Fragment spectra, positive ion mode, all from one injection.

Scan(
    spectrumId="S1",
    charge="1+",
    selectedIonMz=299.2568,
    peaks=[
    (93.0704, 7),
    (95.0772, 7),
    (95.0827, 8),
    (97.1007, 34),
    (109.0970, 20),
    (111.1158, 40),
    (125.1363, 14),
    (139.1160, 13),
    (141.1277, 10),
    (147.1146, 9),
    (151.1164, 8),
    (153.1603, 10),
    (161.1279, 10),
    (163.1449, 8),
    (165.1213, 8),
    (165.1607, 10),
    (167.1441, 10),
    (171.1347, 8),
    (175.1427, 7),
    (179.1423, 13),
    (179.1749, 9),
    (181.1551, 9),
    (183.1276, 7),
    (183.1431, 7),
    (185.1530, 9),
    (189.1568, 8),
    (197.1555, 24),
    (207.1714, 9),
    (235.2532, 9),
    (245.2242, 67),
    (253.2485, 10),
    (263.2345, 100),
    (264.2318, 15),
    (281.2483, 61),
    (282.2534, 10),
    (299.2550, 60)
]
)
Tentative composition C18H35O3+. RT 6.7 min.
Peaks: 93.0704 = C7H9+ | 97.1007 = C7H13+ | 111.1158 = C8H15+ | 141.1277 = C9H17O+ | 167.1441 = C11H19O+ | 185.1530 = C11H21O2+ | 197.1555 = C12H21O2+ | 245.2242 = C18H29+ loss of 3 H2O | 263.2345 = C18H31O+ loss of 2 H2O | 281.2483 = C18H33O2+ loss of H2O | 299.2550 = C18H35O3+ precursor

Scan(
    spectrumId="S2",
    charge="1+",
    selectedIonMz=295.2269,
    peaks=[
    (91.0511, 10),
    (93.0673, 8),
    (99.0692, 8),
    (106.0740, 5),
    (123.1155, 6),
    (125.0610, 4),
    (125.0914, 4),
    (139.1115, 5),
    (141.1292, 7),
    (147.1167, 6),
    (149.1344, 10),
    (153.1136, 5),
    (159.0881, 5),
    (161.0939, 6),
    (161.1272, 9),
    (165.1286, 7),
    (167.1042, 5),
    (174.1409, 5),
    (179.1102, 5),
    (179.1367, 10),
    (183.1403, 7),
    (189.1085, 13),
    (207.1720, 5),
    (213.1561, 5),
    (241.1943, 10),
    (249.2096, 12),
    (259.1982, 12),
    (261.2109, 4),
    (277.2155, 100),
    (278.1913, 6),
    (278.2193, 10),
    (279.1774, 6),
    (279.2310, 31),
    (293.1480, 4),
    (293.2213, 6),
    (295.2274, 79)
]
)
Composition C18H31O3+; not identified further. RT 5.3 min.
Peaks: 123.1155 = C9H15+ | 125.0610 = C7H9O2+ | 139.1115 = C9H15O+ | 141.1292 = C9H17O+ | 147.1167 = C11H15+ | 149.1344 = C11H17+ | 165.1286 = C11H17O+ | 241.1943 = C18H25+ loss of 3 H2O | 277.2155 = C18H29O2+ loss of H2O

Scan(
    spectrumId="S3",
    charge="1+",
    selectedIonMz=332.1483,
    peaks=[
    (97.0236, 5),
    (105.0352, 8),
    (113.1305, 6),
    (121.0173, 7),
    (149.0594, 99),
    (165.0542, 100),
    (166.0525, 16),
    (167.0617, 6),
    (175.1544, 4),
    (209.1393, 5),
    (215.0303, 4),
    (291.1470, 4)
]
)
Composition C18H22NO5+; not identified further. RT 4.6 min.
Peaks: 105.0352 = C7H5O+ | 149.0594 = C9H9O2+ | 165.0542 = C9H9O3+

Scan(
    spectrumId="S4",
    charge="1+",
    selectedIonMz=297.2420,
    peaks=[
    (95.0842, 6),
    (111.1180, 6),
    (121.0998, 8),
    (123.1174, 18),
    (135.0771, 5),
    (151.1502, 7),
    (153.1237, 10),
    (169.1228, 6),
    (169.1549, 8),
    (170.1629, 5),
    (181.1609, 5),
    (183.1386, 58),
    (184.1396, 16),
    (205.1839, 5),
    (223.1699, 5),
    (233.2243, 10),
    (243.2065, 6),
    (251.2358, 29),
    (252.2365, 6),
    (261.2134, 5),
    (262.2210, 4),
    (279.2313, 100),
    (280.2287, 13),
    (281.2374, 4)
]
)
Likely formula C18H32O3 ([M+H]+, ion C18H33O3+). RT 6.6 min.
Peaks: 95.0842 = C7H11+ | 111.1180 = C8H15+ | 121.0998 = C9H13+ | 123.1174 = C9H15+ | 169.1228 = C10H17O2+ | 183.1386 = C11H19O2+ | 223.1699 = C14H23O2+ loss of C4H10O | 233.2243 = C17H29+ loss of CH2O2 + H2O | 251.2358 = C17H31O+ loss of CH2O2 | 279.2313 = C18H31O2+ loss of H2O

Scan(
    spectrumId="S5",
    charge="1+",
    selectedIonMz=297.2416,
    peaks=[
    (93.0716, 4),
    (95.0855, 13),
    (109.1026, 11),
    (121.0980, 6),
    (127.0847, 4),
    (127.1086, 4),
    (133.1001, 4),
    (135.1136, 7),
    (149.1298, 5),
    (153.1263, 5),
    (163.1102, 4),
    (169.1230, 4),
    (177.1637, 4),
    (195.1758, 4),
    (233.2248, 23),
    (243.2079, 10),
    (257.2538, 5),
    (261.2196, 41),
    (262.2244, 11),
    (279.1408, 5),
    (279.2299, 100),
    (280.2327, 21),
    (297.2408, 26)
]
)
Composition C18H33O3+; not identified further. RT 4.9 min.
Peaks: 93.0716 = C7H9+ | 95.0855 = C7H11+ | 109.1026 = C8H13+ | 133.1001 = C10H13+ | 153.1263 = C10H17O+ | 163.1102 = C11H15O+ | 169.1230 = C10H17O2+ | 177.1637 = C13H21+ | 195.1758 = C13H23O+ | 233.2248 = C17H29+ loss of CH2O2 + H2O | 261.2196 = C18H29O+ loss of 2 H2O | 279.2299 = C18H31O2+ loss of H2O | 297.2408 = C18H33O3+ precursor

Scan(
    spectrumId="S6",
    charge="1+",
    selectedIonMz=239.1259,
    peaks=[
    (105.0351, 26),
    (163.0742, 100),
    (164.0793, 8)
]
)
Likely formula C13H18O4 ([M+H]+, ion C13H19O4+). Likely class: Benzene and substituted derivatives. RT 3.9 min.
Peaks: 105.0351 = C7H5O+ | 163.0742 = C10H11O2+ loss of C3H8O2
Candidates for C13H18O4 [M+H]+, with the chance of each: 1-(2-hydroxypropoxy)propan-2-yl benzoate, CC(O)COCC(C)OC(=O)c1ccccc1 (30%) | 3-(3-hydroxypropoxy)propyl benzoate, O=C(OCCCOCCCO)c1ccccc1 (12%) | 2-(2-hydroxypropoxy)propyl benzoate, CC(O)COC(C)COC(=O)c1ccccc1 (6%) | 1-(1-hydroxypropan-2-yloxy)propan-2-yl benzoate, CC(CO)OCC(C)OC(=O)c1ccccc1 (6%) | 2-(1-hydroxypropan-2-yloxy)propyl benzoate, CC(CO)OC(C)COC(=O)c1ccccc1 (3%) | none of these (43%)

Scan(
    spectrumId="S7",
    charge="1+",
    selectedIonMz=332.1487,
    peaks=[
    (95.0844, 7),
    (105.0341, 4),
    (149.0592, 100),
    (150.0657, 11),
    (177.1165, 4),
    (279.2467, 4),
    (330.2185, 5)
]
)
Best structure, with high confidence: Diethylene glycol dibenzoate, O=C(OCCOCCOC(=O)c1ccccc1)c1ccccc1 (C18H18O5, [M+NH4]+). RT 5.7 min.
Peaks: 95.0844 = C7H11+ | 105.0341 = C7H5O+ benzoyl | 149.0592 = C9H9O2+
Candidates for C18H18O5 [M+NH4]+, with the chance of each: Diethylene glycol dibenzoate, O=C(OCCOCCOC(=O)c1ccccc1)c1ccccc1 (91%) | none of these (9%)

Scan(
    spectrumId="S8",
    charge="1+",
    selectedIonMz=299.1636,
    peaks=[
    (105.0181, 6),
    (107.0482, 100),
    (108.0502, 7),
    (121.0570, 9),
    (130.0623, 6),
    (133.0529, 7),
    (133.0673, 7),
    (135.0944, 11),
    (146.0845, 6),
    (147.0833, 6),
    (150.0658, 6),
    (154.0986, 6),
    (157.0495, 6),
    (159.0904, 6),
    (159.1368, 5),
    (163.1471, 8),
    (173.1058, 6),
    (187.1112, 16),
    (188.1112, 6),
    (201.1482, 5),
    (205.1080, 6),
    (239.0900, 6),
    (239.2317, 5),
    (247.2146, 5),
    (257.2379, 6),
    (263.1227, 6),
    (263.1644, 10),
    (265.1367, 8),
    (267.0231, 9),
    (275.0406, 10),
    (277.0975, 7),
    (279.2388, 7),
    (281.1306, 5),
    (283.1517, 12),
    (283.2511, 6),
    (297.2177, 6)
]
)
Composition C19H23O3+; not identified further. RT 3.5 min.
Peaks: 107.0482 = C7H7O+ | 163.1471 = C12H19+ | 187.1112 = C13H15O+

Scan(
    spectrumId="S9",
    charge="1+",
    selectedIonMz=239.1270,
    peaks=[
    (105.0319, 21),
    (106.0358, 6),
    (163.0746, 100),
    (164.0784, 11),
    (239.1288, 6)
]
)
Likely formula C13H18O4 ([M+H]+, ion C13H19O4+). RT 3.9 min.
Peaks: 105.0319 = C7H5O+ | 163.0746 = C10H11O2+ loss of C3H8O2 | 239.1288 = C13H19O4+ precursor
Candidates for C13H18O4 [M+H]+, with the chance of each: 1-(2-hydroxypropoxy)propan-2-yl benzoate, CC(O)COCC(C)OC(=O)c1ccccc1 (30%) | 3-(3-hydroxypropoxy)propyl benzoate, O=C(OCCCOCCCO)c1ccccc1 (12%) | 2-(2-hydroxypropoxy)propyl benzoate, CC(O)COC(C)COC(=O)c1ccccc1 (6%) | 1-(1-hydroxypropan-2-yloxy)propan-2-yl benzoate, CC(CO)OCC(C)OC(=O)c1ccccc1 (6%) | 2-(1-hydroxypropan-2-yloxy)propyl benzoate, CC(CO)OC(C)COC(=O)c1ccccc1 (3%) | none of these (43%)

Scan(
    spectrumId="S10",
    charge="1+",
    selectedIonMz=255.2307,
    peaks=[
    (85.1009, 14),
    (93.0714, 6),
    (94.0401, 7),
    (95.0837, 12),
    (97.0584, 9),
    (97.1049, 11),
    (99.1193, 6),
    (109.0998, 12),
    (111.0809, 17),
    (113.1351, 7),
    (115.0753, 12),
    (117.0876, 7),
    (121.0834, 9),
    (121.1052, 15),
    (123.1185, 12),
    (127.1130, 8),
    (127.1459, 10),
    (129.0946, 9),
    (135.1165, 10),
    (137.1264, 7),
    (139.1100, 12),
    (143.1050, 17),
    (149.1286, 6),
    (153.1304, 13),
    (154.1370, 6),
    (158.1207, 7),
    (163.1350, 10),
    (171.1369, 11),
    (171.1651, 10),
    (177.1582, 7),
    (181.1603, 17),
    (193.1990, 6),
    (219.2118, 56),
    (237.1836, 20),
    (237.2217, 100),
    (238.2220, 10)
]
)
Composition C16H31O2+; not identified further. RT 5.8 min.
Peaks: 85.1009 = C6H13+ | 93.0714 = C7H9+ | 109.0998 = C8H13+ | 111.0809 = C7H11O+ | 115.0753 = C6H11O2+ | 123.1185 = C9H15+ | 127.1130 = C8H15O+ | 135.1165 = C10H15+ | 143.1050 = C8H15O2+ | 171.1369 = C10H19O2+ loss of C6H12 | 181.1603 = C12H21O+ loss of C4H10O | 219.2118 = C16H27+ loss of 2 H2O | 237.2217 = C16H29O+ loss of H2O

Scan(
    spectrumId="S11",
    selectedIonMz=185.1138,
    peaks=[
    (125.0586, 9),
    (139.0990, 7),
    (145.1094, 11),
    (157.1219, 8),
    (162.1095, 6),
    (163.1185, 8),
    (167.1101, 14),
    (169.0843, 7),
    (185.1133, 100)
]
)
Unassigned. RT 3.3 min.

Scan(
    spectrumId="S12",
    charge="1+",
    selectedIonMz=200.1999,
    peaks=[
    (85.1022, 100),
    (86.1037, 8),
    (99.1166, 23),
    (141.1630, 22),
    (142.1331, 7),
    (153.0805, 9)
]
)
Composition C12H26NO+; not identified further. RT 5.5 min.
Peaks: 85.1022 = C6H13+ | 99.1166 = C7H15+ | 141.1630 = C10H21+ loss of C2H5NO

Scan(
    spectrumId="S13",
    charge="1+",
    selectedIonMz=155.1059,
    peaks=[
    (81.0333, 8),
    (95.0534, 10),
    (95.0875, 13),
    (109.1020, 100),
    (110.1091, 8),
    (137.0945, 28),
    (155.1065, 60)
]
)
Composition C9H15O2+; not identified further. RT 4.3 min.
Peaks: 81.0333 = C5H5O+ loss of C4H10O | 109.1020 = C8H13+ loss of CH2O2 | 137.0945 = C9H13O+ loss of H2O | 155.1065 = C9H15O2+ precursor

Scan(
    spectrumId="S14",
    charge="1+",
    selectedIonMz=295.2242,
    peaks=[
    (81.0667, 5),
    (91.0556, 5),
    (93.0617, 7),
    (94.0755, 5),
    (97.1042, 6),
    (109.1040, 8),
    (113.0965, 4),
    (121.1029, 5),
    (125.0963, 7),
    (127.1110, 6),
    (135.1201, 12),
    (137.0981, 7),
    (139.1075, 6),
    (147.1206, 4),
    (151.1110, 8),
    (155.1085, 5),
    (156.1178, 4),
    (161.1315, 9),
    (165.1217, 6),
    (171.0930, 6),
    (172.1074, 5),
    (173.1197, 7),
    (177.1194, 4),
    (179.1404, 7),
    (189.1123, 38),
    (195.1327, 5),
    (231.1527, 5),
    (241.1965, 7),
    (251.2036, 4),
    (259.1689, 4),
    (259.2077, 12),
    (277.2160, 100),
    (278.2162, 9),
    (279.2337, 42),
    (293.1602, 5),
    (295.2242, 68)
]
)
Composition C18H31O3+; not identified further. Likely class: Fatty Acyls. RT 5.2 min.
Peaks: 91.0556 = C7H7+ | 113.0965 = C7H13O+ | 121.1029 = C9H13+ | 125.0963 = C8H13O+ | 127.1110 = C8H15O+ | 151.1110 = C10H15O+ | 155.1085 = C9H15O2+ | 161.1315 = C12H17+ | 241.1965 = C18H25+ loss of 3 H2O | 259.2077 = C18H27O+ loss of 2 H2O | 277.2160 = C18H29O2+ loss of H2O | 295.2242 = C18H31O3+ precursor

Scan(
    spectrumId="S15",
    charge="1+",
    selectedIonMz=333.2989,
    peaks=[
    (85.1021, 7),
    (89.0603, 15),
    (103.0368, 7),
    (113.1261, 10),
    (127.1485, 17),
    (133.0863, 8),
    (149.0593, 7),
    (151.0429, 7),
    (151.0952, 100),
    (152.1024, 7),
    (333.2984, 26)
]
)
Likely formula C19H40O4 ([M+H]+, ion C19H41O4+). RT 6.6 min.
Peaks: 85.1021 = C6H13+ | 127.1485 = C9H19+ | 151.0952 = C6H15O4+ | 333.2984 = C19H41O4+ precursor
Candidates for C19H40O4 [M+H]+, with the chance of each: 2-[2-(2-tridecoxyethoxy)ethoxy]ethanol, CCCCCCCCCCCCCOCCOCCOCCO (45%) | 2-[2-(2-tridecan-5-yloxyethoxy)ethoxy]ethanol, CCCCCCCCC(CCCC)OCCOCCOCCO (3%) | 2-[2-(2-tridecan-6-yloxyethoxy)ethoxy]ethanol, CCCCCCCC(CCCCC)OCCOCCOCCO (3%) | 2-[2-[2-(2-pentyloctoxy)ethoxy]ethoxy]ethanol, CCCCCCC(CCCCC)COCCOCCOCCO (3%) | none of these (46%)

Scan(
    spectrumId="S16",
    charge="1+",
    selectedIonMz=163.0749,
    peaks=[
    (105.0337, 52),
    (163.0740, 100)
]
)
Composition C10H11O2+; not identified further. May be an in-source fragment. RT 4.1 min.
Peaks: 105.0337 = C7H5O+ loss of C3H6O | 163.0740 = C10H11O2+ precursor

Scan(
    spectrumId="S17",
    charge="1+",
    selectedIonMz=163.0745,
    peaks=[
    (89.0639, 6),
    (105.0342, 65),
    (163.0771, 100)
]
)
Composition C10H11O2+; not identified further. RT 5.6 min.
Peaks: 105.0342 = C7H5O+ loss of C3H6O | 163.0771 = C10H11O2+ precursor
Candidates, with the chance of each: Allyl benzoate, C=CCOC(=O)c1ccccc1 as [M+H]+ (25%) | Benzoylacetone, CC(=O)CC(=O)c1ccccc1 as [M+H]+ (12%) | 3-hydroxypropyl benzoate, O=C(OCCCO)c1ccccc1 as [M+H-H2O]+ (11%) | cyclopropyl benzoate, O=C(OC1CC1)c1ccccc1 as [M+H]+ (3%) | none of these (49%)

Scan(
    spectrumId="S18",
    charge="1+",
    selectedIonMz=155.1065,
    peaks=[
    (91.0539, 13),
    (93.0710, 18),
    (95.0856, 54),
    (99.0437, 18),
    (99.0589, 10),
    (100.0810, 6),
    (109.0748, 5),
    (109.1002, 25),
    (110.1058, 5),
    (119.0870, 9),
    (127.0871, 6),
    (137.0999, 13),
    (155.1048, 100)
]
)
Formula C9H14O2, ion [M+H]+. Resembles Godecke (C12(CCCCC1)COC(=O)C2) but not peak for peak; possibly an isomer. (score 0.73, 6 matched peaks). RT 3.5 min.
Peaks: 91.0539 = C7H7+ loss of C2H8O2 | 93.0710 = C7H9+ loss of C2H6O2 | 95.0856 = C7H11+ loss of C2H4O2 | 109.1002 = C8H13+ loss of CH2O2 | 119.0870 = C9H11+ loss of 2 H2O

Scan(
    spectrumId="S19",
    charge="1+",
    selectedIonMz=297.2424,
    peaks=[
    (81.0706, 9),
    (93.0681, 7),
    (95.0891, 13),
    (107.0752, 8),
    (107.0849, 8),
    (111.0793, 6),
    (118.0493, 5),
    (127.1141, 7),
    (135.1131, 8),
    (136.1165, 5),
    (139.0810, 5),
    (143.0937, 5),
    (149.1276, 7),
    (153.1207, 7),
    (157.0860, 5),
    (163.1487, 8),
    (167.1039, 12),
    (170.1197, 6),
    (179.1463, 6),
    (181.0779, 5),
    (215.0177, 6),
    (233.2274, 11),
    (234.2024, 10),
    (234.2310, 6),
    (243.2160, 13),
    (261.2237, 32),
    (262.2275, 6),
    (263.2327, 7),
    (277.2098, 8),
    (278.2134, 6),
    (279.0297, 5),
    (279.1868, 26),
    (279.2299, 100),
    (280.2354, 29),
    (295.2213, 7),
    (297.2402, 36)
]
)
Composition C18H33O3+; not identified further. RT 4.9 min.
Peaks: 81.0706 = C6H9+ | 93.0681 = C7H9+ | 107.0849 = C8H11+ | 111.0793 = C7H11O+ | 157.0860 = C8H13O3+ | 163.1487 = C12H19+ | 233.2274 = C17H29+ loss of CH2O2 + H2O | 261.2237 = C18H29O+ loss of 2 H2O | 279.2299 = C18H31O2+ loss of H2O | 297.2402 = C18H33O3+ precursor

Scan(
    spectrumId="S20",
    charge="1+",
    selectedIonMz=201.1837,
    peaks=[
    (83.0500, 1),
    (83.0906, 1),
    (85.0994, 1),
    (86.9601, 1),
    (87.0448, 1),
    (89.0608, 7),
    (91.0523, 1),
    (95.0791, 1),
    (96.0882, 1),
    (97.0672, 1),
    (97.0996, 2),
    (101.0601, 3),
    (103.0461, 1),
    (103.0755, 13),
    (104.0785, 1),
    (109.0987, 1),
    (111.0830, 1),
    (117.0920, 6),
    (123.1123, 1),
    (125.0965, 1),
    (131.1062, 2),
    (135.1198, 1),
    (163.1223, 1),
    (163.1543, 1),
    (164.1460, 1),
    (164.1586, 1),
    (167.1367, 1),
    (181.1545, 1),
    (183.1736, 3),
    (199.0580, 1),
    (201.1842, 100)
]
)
Composition C12H25O2+; not identified further. RT 6.3 min.
Peaks: 83.0500 = C5H7O+ | 85.0994 = C6H13+ | 87.0448 = C4H7O2+ | 97.0996 = C7H13+ | 101.0601 = C5H9O2+ | 103.0755 = C5H11O2+ loss of C7H14 | 117.0920 = C6H13O2+ loss of C6H12 | 131.1062 = C7H15O2+ loss of C5H10 | 183.1736 = C12H23O+ loss of H2O | 201.1842 = C12H25O2+ precursor

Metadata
Organism: Homo sapiens
Instrument: maXis
Preparation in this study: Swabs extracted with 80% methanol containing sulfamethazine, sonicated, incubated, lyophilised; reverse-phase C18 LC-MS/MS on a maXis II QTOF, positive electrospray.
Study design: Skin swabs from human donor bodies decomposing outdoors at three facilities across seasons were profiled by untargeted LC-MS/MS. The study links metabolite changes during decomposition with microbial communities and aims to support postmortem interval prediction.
Sample: treatment: decomposition of donor body outdoors; extract: 80% methanol; clinical group: deceased; material: skin swab; method: reverse phase C18, positive ESI, maXis II
Project: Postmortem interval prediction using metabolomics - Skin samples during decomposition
